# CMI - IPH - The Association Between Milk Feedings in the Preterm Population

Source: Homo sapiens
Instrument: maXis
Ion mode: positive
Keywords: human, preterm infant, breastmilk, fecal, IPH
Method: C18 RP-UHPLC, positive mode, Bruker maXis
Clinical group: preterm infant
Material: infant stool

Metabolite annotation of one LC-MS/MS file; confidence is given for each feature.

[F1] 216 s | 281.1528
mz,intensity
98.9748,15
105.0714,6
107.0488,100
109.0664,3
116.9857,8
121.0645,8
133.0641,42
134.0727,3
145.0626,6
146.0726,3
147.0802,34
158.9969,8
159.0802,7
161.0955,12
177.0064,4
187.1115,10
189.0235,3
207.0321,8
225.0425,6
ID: Composition C19H21O2+; not identified further.
Peaks: 187.1115 C13H15O+ (C6H6O lost); 161.0955 C11H13O+; 159.0802 C11H11O+; 147.0802 C10H11O+; 133.0641 C9H9O+; 121.0645 C8H9O+; 107.0488 C7H7O+
Chance of each structure: 4-[7-(4-hydroxyphenyl)hepta-1,6-dienyl]phenol, Oc1ccc(C=CCCCC=Cc2ccc(O)cc2)cc1 as [M+H]+ 7%; 1,7-bis(4-hydroxyphenyl)-(6E)-6-hepten-3-ol, Oc1ccc(C=CCCC(O)CCc2ccc(O)cc2)cc1 as [M+H-H2O]+ 5%; something else 88%

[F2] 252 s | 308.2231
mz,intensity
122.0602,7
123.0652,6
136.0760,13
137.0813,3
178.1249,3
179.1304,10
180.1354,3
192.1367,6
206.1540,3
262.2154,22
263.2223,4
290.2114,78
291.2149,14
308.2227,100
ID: Ion C18H30NO3+, likely [M+H]+ of C18H29NO3; structure open. Likely class: Pyridines and derivatives.
Peaks: 308.2227 precursor; 290.2114 C18H28NO2+ (H2O lost); 262.2154 C17H28NO+ (CH2O2 lost); 206.1540 C13H20NO+; 179.1304 C11H17NO+•; 136.0760 C8H10NO+; 122.0602 C7H8NO+

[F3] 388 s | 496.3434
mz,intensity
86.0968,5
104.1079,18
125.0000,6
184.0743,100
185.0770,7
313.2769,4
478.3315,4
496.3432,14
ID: lysophosphatidylcholine; LPC 16:0; C24H50NO7P; [M+H]+.
Peaks: 496.3432 precursor; 184.0743 C5H15NO4P+; 125.0000 C2H6O4P+; 104.1079 C5H14NO+; 86.0968 C5H12N+

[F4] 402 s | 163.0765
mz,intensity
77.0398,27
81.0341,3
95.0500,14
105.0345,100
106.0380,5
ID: Composition C10H11O2+; not identified further.
Peaks: 105.0345 C7H5O+ (C3H6O lost); 95.0500 C6H7O+ (C4H4O lost)

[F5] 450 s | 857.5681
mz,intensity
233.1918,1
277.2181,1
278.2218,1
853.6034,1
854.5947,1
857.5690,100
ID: Not annotated.
